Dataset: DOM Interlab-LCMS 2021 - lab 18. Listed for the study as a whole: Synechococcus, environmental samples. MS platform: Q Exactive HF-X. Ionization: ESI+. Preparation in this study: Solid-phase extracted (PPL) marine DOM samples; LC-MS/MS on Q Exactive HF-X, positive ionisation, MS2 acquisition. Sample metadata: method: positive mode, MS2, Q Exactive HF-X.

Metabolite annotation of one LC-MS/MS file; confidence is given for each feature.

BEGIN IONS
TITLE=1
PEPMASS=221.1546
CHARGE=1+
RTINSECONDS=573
81.071 94 C6H9+ (C8H12O2 lost)
93.070 79 C7H9+ (C7H12O2 lost)
95.086 120 C7H11+ (C7H10O2 lost)
107.086 77 C8H11+ (C6H10O2 lost)
119.086 129 C9H11+ (C5H10O2 lost)
123.081 227 C8H11O+ (C6H10O lost)
133.101 98 C10H13+ (C4H8O2 lost)
137.096 99 C9H13O+ (C5H8O lost)
161.133 88 C12H17+ (C2H4O2 lost)
175.148 282 C13H19+ (CH2O2 lost)
185.133 190 C14H17+ (2 H2O lost)
193.159 84 C13H21O+ (CO lost)
203.143 223 C14H19O+ (H2O lost)
221.154 999 C14H21O2+ (precursor)
END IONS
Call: The ion is C14H21O2+.

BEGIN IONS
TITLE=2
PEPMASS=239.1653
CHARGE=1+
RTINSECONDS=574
81.071 156 C6H9+ (C8H14O3 lost)
95.086 230 C7H11+ (C7H12O3 lost)
121.101 155
123.081 158 C8H11O+ (C6H12O2 lost)
133.101 139 C10H13+ (C4H10O3 lost)
147.117 162 C11H15+ (C3H8O3 lost)
161.133 196 C12H17+ (C2H6O3 lost)
165.127 219 C11H17O+ (C3H6O2 lost)
179.143 295 C12H19O+ (C2H4O2 lost)
207.138 345 C13H19O2+ (CH4O lost)
221.154 999 C14H21O2+ (H2O lost)
222.157 144
237.185 180
239.164 701 C14H23O3+ (precursor)
END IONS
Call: The ion is C14H23O3+.

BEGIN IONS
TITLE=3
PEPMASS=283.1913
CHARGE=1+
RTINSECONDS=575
81.071 460 C6H9+
93.070 350 C7H9+ (C9H18O4 lost)
95.086 743 C7H11+ (C9H16O4 lost)
107.086 392 C8H11+ (C8H16O4 lost)
109.102 494 C8H13+ (C8H14O4 lost)
111.044 538 C6H7O2+ (C10H20O2 lost)
121.101 445
195.174 420 C13H23O+ (C3H4O3 lost)
209.190 486 C14H25O+ (C2H2O3 lost)
223.112 448
223.148 406
265.180 999 C16H25O3+ (H2O lost)
281.154 357
283.190 857 C16H27O4+ (precursor)
END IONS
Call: The ion is C16H27O4+.

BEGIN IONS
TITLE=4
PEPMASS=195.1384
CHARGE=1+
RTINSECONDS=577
57.071 565 C4H9+ (C8H10O2 lost)
95.086 381 C7H11+ (C5H8O2 lost)
107.086 205 C8H11+ (C4H8O2 lost)
109.102 999 C8H13+ (C4H6O2 lost)
111.081 469 C7H11O+ (C5H8O lost)
125.096 367 C8H13O+ (C4H6O lost)
135.081 210 C9H11O+ (C3H8O lost)
135.117 193 C10H15+ (C2H4O2 lost)
139.075 430 C8H11O2+ (C4H8 lost)
149.133 733 C11H17+ (CH2O2 lost)
151.148 287 C11H19+ (CO2 lost)
167.143 686 C11H19O+ (CO lost)
193.159 557
195.138 785 C12H19O2+ (precursor)
END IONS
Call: The ion is C12H19O2+.

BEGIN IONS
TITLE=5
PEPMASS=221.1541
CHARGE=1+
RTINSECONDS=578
95.086 138 C7H11+ (C7H10O2 lost)
119.086 271 C9H11+ (C5H10O2 lost)
123.081 125 C8H11O+ (C6H10O lost)
133.101 272 C10H13+ (C4H8O2 lost)
147.117 148 C11H15+ (C3H6O2 lost)
159.117 126 C12H15+ (C2H6O2 lost)
161.096 145 C11H13O+ (C3H8O lost)
161.132 151 C12H17+ (C2H4O2 lost)
165.091 119 C10H13O2+ (C4H8 lost)
175.148 585 C13H19+ (CH2O2 lost)
193.159 152 C13H21O+ (CO lost)
203.143 222 C14H19O+ (H2O lost)
219.138 184
221.154 999 C14H21O2+ (precursor)
END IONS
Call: The ion is C14H21O2+. Co-elutes with 2, which gives this ion as a fragment: possibly formed in the source.

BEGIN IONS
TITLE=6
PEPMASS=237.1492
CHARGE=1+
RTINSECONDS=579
81.071 189 C6H9+ (C8H12O3 lost)
83.050 172 C5H7O+ (C9H14O2 lost)
93.070 159 C7H9+ (C7H12O3 lost)
95.086 307 C7H11+ (C7H10O3 lost)
97.065 235 C6H9O+ (C8H12O2 lost)
107.086 235 C8H11+ (C6H10O3 lost)
121.101 146
125.060 407 C7H9O2+ (C7H12O lost)
149.133 165 C11H17+ (C3H4O3 lost)
167.143 683 C11H19O+ (C3H2O2 lost)
201.127 216 C14H17O+ (2 H2O lost)
219.138 240 C14H19O2+ (H2O lost)
235.169 195
237.149 999 C14H21O3+ (precursor)
END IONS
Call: The ion is C14H21O3+.

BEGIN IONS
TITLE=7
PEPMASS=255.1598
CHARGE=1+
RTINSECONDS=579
81.070 128 C6H9+ (C8H14O4 lost)
93.070 129 C7H9+ (C7H14O4 lost)
95.086 188 C7H11+ (C7H12O4 lost)
107.086 152 C8H11+ (C6H12O4 lost)
109.065 131 C7H9O+ (C7H14O3 lost)
125.060 107 C7H9O2+ (C7H14O2 lost)
149.133 166 C11H17+ (C3H6O4 lost)
167.143 999 C11H19O+ (C3H4O3 lost)
168.146 136
235.169 339
236.173 133
237.149 382 C14H21O3+ (H2O lost)
253.180 579
255.159 627 C14H23O4+ (precursor)
END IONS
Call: C14H23O4+; most likely C14H22O4 as [M+H]+. No structure assigned.

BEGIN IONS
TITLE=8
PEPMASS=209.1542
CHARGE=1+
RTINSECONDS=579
69.071 143 C5H9+ (C8H12O2 lost)
81.070 116 C6H9+ (C7H12O2 lost)
93.070 113 C7H9+ (C6H12O2 lost)
95.086 147 C7H11+ (C6H10O2 lost)
97.065 213 C6H9O+ (C7H12O lost)
99.044 103 C5H7O2+ (C8H14 lost)
107.086 145 C8H11+ (C5H10O2 lost)
111.117 302 C8H15+ (C5H6O2 lost)
121.101 103
125.060 270 C7H9O2+ (C6H12 lost)
149.133 226 C11H17+ (C2H4O2 lost)
167.143 115 C11H19O+ (C2H2O lost)
191.143 149 C13H19O+ (H2O lost)
209.154 999 C13H21O2+ (precursor)
END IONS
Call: The ion is C13H21O2+.

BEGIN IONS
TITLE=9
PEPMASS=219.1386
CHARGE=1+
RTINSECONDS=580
119.086 124 C9H11+ (C5H8O2 lost)
121.101 142
131.086 124 C10H11+ (C4H8O2 lost)
133.101 112 C10H13+ (C4H6O2 lost)
139.112 107 C9H15O+ (C5H4O lost)
145.101 138 C11H13+ (C3H6O2 lost)
159.117 235 C12H15+ (C2H4O2 lost)
173.133 158 C13H17+ (CH2O2 lost)
175.148 116 C13H19+ (CO2 lost)
191.143 112 C13H19O+ (CO lost)
201.127 236 C14H17O+ (H2O lost)
217.123 160
217.159 174
219.138 999 C14H19O2+ (precursor)
END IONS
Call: The ion is C14H19O2+. May be an in-source fragment of 6.

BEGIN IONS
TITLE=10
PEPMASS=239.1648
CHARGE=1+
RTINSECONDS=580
79.055 130 C6H7+ (C8H16O3 lost)
81.071 217 C6H9+ (C8H14O3 lost)
95.086 201 C7H11+ (C7H12O3 lost)
97.065 142 C6H9O+ (C8H14O2 lost)
109.065 121 C7H9O+ (C7H14O2 lost)
125.060 228 C7H9O2+ (C7H14O lost)
133.101 121 C10H13+ (C4H10O3 lost)
161.133 999 C12H17+ (C2H6O3 lost)
162.136 133
167.143 245 C11H19O+ (C3H4O2 lost)
189.128 142 C13H17O+ (CH6O2 lost)
207.138 178 C13H19O2+ (CH4O lost)
237.149 294
239.164 171 C14H23O3+ (precursor)
END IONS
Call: The ion is C14H23O3+.

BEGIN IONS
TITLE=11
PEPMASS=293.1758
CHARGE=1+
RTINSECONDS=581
81.070 146 C6H9+
93.070 105 C7H9+
95.086 169 C7H11+ (C10H14O4 lost)
107.086 110 C8H11+ (C9H14O4 lost)
109.102 110 C8H13+ (C9H12O4 lost)
119.086 96 C9H11+ (C8H14O4 lost)
121.101 97
133.101 99 C10H13+ (C7H12O4 lost)
145.101 95 C11H13+ (C6H12O4 lost)
265.180 506 C16H25O3+ (CO lost)
273.185 109
275.164 116 C17H23O3+ (H2O lost)
291.195 188
293.173 999 C17H25O4+ (precursor)
END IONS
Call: The ion is C17H25O4+.

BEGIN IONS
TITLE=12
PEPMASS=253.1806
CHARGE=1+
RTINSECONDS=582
81.070 122 C6H9+ (C9H16O3 lost)
95.086 135 C7H11+ (C8H14O3 lost)
119.086 126 C9H11+ (C6H14O3 lost)
123.044 109 C7H7O2+ (C8H18O lost)
133.101 120 C10H13+ (C5H12O3 lost)
137.096 154 C9H13O+ (C6H12O2 lost)
161.133 129 C12H17+ (C3H8O3 lost)
175.148 148 C13H19+ (C2H6O3 lost)
193.159 205 C13H21O+ (C2H4O2 lost)
203.143 204 C14H19O+ (CH6O2 lost)
221.154 501 C14H21O2+ (CH4O lost)
235.169 235 C15H23O2+ (H2O lost)
251.162 116
253.180 999 C15H25O3+ (precursor)
END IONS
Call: The ion is C15H25O3+.

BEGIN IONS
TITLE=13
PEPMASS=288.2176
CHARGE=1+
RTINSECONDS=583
95.086 352 C7H11+ (C8H19NO4 lost)
106.087 372
119.086 328 C9H11+ (C6H19NO4 lost)
133.101 282 C10H13+ (C5H17NO4 lost)
145.101 282 C11H13+ (C4H17NO4 lost)
159.117 311 C12H15+ (C3H15NO4 lost)
175.148 284 C13H19+ (C2H11NO4 lost)
193.159 325 C13H21O+ (C2H9NO3 lost)
221.154 999 C14H21O2+ (CH9NO2 lost)
227.143 331
229.122 319
239.164 439 C14H23O3+ (CH7NO lost)
253.180 620 C15H25O3+ (H2O + NH3 lost)
271.169 412
END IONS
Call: The ion is C15H30NO4+.

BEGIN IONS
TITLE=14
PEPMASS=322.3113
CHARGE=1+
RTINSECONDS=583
72.081 352 C4H10N+
81.070 65 C6H9+
95.086 76 C7H11+
107.086 61 C8H11+
109.102 61 C8H13+
121.065 102 C8H9O+
121.101 59
123.081 51 C8H11O+ (C13H29N lost)
133.101 53 C10H13+ (C11H27NO lost)
149.096 53 C10H13O+ (C11H27N lost)
273.185 55
289.180 111
291.195 111
322.310 999 C21H40NO+ (precursor)
END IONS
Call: The ion is C21H40NO+. Another ion of the same compound would help confirm this.

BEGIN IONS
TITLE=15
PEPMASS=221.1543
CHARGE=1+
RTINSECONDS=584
95.086 154 C7H11+ (C7H10O2 lost)
107.086 151 C8H11+ (C6H10O2 lost)
119.086 237 C9H11+ (C5H10O2 lost)
121.101 142
133.101 196 C10H13+ (C4H8O2 lost)
147.117 167 C11H15+ (C3H6O2 lost)
159.117 144 C12H15+ (C2H6O2 lost)
161.096 180 C11H13O+ (C3H8O lost)
161.133 231 C12H17+ (C2H4O2 lost)
175.148 244 C13H19+ (CH2O2 lost)
193.159 297 C13H21O+ (CO lost)
203.143 239 C14H19O+ (H2O lost)
219.138 208
221.154 999 C14H21O2+ (precursor)
END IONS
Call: The ion is C14H21O2+.

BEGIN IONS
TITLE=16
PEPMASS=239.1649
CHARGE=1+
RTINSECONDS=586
69.071 287 C5H9+ (C9H14O3 lost)
81.071 403 C6H9+ (C8H14O3 lost)
95.086 518 C7H11+ (C7H12O3 lost)
107.086 289 C8H11+ (C6H12O3 lost)
109.102 348 C8H13+ (C6H10O3 lost)
121.101 305
151.112 283 C10H15O+ (C4H8O2 lost)
161.133 271 C12H17+ (C2H6O3 lost)
183.117 315
197.133 281
197.154 383 C12H21O2+ (C2H2O lost)
201.127 364
221.154 300 C14H21O2+ (H2O lost)
239.164 999 C14H23O3+ (precursor)
END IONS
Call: The ion is C14H23O3+. Possibly an in-source product of 13.

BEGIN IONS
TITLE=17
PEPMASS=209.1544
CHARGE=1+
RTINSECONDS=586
81.070 77 C6H9+ (C7H12O2 lost)
83.050 72 C5H7O+ (C8H14O lost)
93.070 54 C7H9+ (C6H12O2 lost)
95.086 97 C7H11+ (C6H10O2 lost)
107.086 73 C8H11+ (C5H10O2 lost)
109.102 59 C8H13+ (C5H8O2 lost)
121.101 52
133.101 48 C10H13+ (C3H8O2 lost)
135.117 72 C10H15+ (C3H6O2 lost)
149.096 69 C10H13O+ (C3H8O lost)
149.133 71 C11H17+ (C2H4O2 lost)
173.133 54 C13H17+ (2 H2O lost)
191.143 62 C13H19O+ (H2O lost)
209.154 999 C13H21O2+ (precursor)
END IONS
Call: The ion is C13H21O2+.

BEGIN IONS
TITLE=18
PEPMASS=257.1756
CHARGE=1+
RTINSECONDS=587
81.070 101 C6H9+ (C8H16O4 lost)
93.070 97 C7H9+ (C7H16O4 lost)
95.086 188 C7H11+ (C7H14O4 lost)
109.102 142 C8H13+ (C6H12O4 lost)
119.086 215 C9H11+ (C5H14O4 lost)
133.101 110 C10H13+ (C4H12O4 lost)
137.096 126 C9H13O+ (C5H12O3 lost)
175.148 507 C13H19+ (CH6O4 lost)
185.133 136 C14H17+ (H8O4 lost)
193.159 313 C13H21O+ (CH2O2 + H2O lost)
203.143 154 C14H19O+ (3 H2O lost)
221.154 259 C14H21O2+ (2 H2O lost)
239.164 228 C14H23O3+ (H2O lost)
257.175 999 C14H25O4+ (precursor)
END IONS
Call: The ion is C14H25O4+. Class: Fatty Acyls.

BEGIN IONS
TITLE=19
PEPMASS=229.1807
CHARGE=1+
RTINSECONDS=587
57.034 369 C3H5O+ (C10H20O2 lost)
81.070 178 C6H9+ (C7H16O3 lost)
95.086 507 C7H11+ (C6H14O3 lost)
97.102 144 C7H13+ (C6H12O3 lost)
107.086 150 C8H11+ (C5H14O3 lost)
109.102 182 C8H13+ (C5H12O3 lost)
119.086 108 C9H11+ (C4H14O3 lost)
151.148 271 C11H19+ (C2H6O3 lost)
161.132 402 C12H17+ (CH8O3 lost)
169.159 146 C11H21O+ (C2H4O2 lost)
179.143 112 C12H19O+ (CH6O2 lost)
197.154 184 C12H21O2+ (CH4O lost)
215.164 999 C12H23O3+ (CH2 lost)
216.168 111
END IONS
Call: C13H25O3+; most likely C13H24O3 as [M+H]+. No structure assigned.

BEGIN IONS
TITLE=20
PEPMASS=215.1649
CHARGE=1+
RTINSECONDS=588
57.034 820 C3H5O+ (C9H18O2 lost)
81.070 391 C6H9+ (C6H14O3 lost)
85.065 201 C5H9O+ (C7H14O2 lost)
95.086 946 C7H11+ (C5H12O3 lost)
97.102 290 C7H13+ (C5H10O3 lost)
107.086 387 C8H11+ (C4H12O3 lost)
109.102 311 C8H13+ (C4H10O3 lost)
119.086 232 C9H11+ (C3H12O3 lost)
121.102 190
151.148 552 C11H19+ (CH2O2 + H2O lost)
161.133 661 C12H17+ (3 H2O lost)
169.159 217 C11H21O+ (CH2O2 lost)
197.154 200 C12H21O2+ (H2O lost)
215.165 999 C12H23O3+ (precursor)
END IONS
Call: The ion is C12H23O3+.

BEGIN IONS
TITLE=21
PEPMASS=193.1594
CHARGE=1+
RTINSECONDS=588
81.070 102 C6H9+ (C7H12O lost)
93.070 107 C7H9+ (C6H12O lost)
95.086 140 C7H11+ (C6H10O lost)
105.070 97 C8H9+ (C5H12O lost)
107.086 108 C8H11+ (C5H10O lost)
109.102 103 C8H13+ (C5H8O lost)
119.086 147 C9H11+ (C4H10O lost)
121.101 88
133.101 217 C10H13+ (C3H8O lost)
135.117 116 C10H15+ (C3H6O lost)
147.117 124 C11H15+ (C2H6O lost)
149.133 106 C11H17+ (C2H4O lost)
175.148 483 C13H19+ (H2O lost)
193.159 999 C13H21O+ (precursor)
END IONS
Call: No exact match. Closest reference: 12-Hydroxy lauric acid, O=C(O)CCCCCCCCCCCO ([M+H-2H2O]+ 181.1587), shifted by +12.0000 (+C). (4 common, 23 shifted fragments) That gives C13H21O+. The scaffold is a hypothesis. Possibly an in-source product of 15.

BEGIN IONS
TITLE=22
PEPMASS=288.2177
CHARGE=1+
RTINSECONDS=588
95.086 74 C7H11+ (C8H19NO4 lost)
119.086 89 C9H11+ (C6H19NO4 lost)
121.101 62
133.101 72 C10H13+ (C5H17NO4 lost)
137.096 63 C9H13O+ (C6H17NO3 lost)
175.148 227 C13H19+ (C2H11NO4 lost)
185.133 68 C14H17+ (CH13NO4 lost)
193.159 151 C13H21O+ (C2H9NO3 lost)
203.143 72 C14H19O+ (CH11NO3 lost)
221.154 175 C14H21O2+ (CH9NO2 lost)
239.164 272 C14H23O3+ (CH7NO lost)
257.175 999 C14H25O4+ (CH5N lost)
258.178 133
271.190 86 C15H27O4+ (NH3 lost)
END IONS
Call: The ion is C15H30NO4+.

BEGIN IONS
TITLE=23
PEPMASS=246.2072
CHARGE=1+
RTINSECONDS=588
81.071 109 C6H9+ (C7H19NO3 lost)
95.086 212 C7H11+ (C6H17NO3 lost)
124.087 108
151.148 137 C11H19+ (C2H9NO3 lost)
161.132 232 C12H17+ (CH11NO3 lost)
171.117 97
173.133 126
185.133 115
187.112 111
187.148 103
197.154 223 C12H21O2+ (CH7NO lost)
215.164 999 C12H23O3+ (CH5N lost)
216.168 120
229.180 151 C13H25O3+ (NH3 lost)
END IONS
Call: C13H28NO3+; most likely C13H24O3 as [M+NH4]+. No structure assigned.

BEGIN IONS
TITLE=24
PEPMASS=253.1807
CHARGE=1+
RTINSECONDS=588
81.070 393 C6H9+ (C9H16O3 lost)
95.086 452 C7H11+ (C8H14O3 lost)
109.102 272 C8H13+ (C7H12O3 lost)
119.086 409 C9H11+ (C6H14O3 lost)
133.101 311 C10H13+ (C5H12O3 lost)
137.096 376 C9H13O+ (C6H12O2 lost)
175.148 564 C13H19+ (C2H6O3 lost)
197.117 549 C11H17O3+ (C4H8 lost)
203.143 295 C14H19O+ (CH6O2 lost)
207.174 310 C14H23O+ (CH2O2 lost)
221.154 999 C14H21O2+ (CH4O lost)
235.169 381 C15H23O2+ (H2O lost)
251.163 389
253.180 986 C15H25O3+ (precursor)
END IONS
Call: The ion is C15H25O3+.

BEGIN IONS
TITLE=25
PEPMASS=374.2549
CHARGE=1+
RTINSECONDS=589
95.050 47 C6H7O+
95.086 52 C7H11+
233.154 135
247.169 61 C16H23O2+ (C3H13NO4 lost)
251.164 52
265.180 313 C16H25O3+ (C3H11NO3 lost)
266.183 45
275.164 999 C17H23O3+ (C2H13NO3 lost)
276.168 182
293.175 124 C17H25O4+ (C2H11NO2 lost)
307.190 596 C18H27O4+ (CH9NO2 lost)
308.194 125
325.201 73 C18H29O5+ (CH7NO lost)
339.216 94 C19H31O5+ (H2O + NH3 lost)
END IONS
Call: C19H36NO6+; most likely C19H32O6 as [M+NH4]+. No structure assigned.

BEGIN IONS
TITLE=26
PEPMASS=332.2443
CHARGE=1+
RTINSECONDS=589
81.071 138 C6H9+
95.086 141 C7H11+
109.102 147 C8H13+
121.101 135
139.075 261 C8H11O2+ (C9H23NO3 lost)
187.148 523 C14H19+ (C3H15NO5 lost)
205.159 663 C14H21O+ (C3H13NO4 lost)
206.162 97
237.185 999 C15H25O2+ (C2H9NO3 lost)
238.188 151
251.164 151 C15H23O3+ (C2H11NO2 lost)
265.180 135 C16H25O3+ (CH9NO2 lost)
283.190 282 C16H27O4+ (CH7NO lost)
315.217 104 C17H31O5+ (NH3 lost)
END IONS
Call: The ion is C17H34NO5+.

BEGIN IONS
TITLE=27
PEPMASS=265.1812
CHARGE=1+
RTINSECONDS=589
67.055 207 C5H7+ (C11H18O3 lost)
81.071 360 C6H9+ (C10H16O3 lost)
93.070 224 C7H9+ (C9H16O3 lost)
95.050 487 C6H7O+ (C10H18O2 lost)
95.086 420 C7H11+ (C9H14O3 lost)
107.086 223 C8H11+ (C8H14O3 lost)
109.065 239 C7H9O+ (C9H16O2 lost)
109.102 288 C8H13+ (C8H12O3 lost)
111.044 336 C6H7O2+ (C10H18O lost)
121.101 249
133.101 208 C10H13+ (C6H12O3 lost)
187.148 237 C14H19+ (C2H6O3 lost)
233.154 266 C15H21O2+ (CH4O lost)
265.180 999 C16H25O3+ (precursor)
END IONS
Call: The ion is C16H25O3+.

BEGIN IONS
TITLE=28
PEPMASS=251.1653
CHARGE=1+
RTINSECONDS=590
81.071 272 C6H9+ (C9H14O3 lost)
95.050 265 C6H7O+ (C9H16O2 lost)
95.086 361 C7H11+ (C8H12O3 lost)
107.086 210 C8H11+ (C7H12O3 lost)
109.102 255 C8H13+ (C7H10O3 lost)
121.101 257
125.060 188 C7H9O2+ (C8H14O lost)
135.117 280 C10H15+ (C5H8O3 lost)
139.075 757 C8H11O2+ (C7H12O lost)
173.133 193 C13H17+ (C2H6O3 lost)
191.143 621 C13H19O+ (C2H4O2 lost)
219.138 694 C14H19O2+ (CH4O lost)
249.185 231
251.164 999 C15H23O3+ (precursor)
END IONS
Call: The ion is C15H23O3+. Possibly an in-source product of 26.

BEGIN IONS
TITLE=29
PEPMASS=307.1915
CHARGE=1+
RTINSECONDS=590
81.071 153 C6H9+
95.086 155 C7H11+
107.086 127 C8H11+
109.102 129 C8H13+ (C10H14O4 lost)
121.101 129
233.154 298 C15H21O2+ (C3H6O2 lost)
247.169 151 C16H23O2+ (C2H4O2 lost)
275.164 999 C17H23O3+ (CH4O lost)
276.168 179
279.195 230 C17H27O3+ (CO lost)
289.180 204 C18H25O3+ (H2O lost)
305.174 169
305.210 140
307.190 653 C18H27O4+ (precursor)
END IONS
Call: The ion is C18H27O4+.

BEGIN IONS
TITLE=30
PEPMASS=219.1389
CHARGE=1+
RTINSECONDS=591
95.086 79 C7H11+ (C7H8O2 lost)
119.086 88 C9H11+ (C5H8O2 lost)
121.101 80
131.086 88 C10H11+ (C4H8O2 lost)
133.101 75 C10H13+ (C4H6O2 lost)
145.101 102 C11H13+ (C3H6O2 lost)
159.117 241 C12H15+ (C2H4O2 lost)
173.133 307 C13H17+ (CH2O2 lost)
177.091 111 C11H13O2+ (C3H6 lost)
191.143 158 C13H19O+ (CO lost)
201.128 270 C14H17O+ (H2O lost)
217.123 111
217.159 97
219.138 999 C14H19O2+ (precursor)
END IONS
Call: The ion is C14H19O2+.
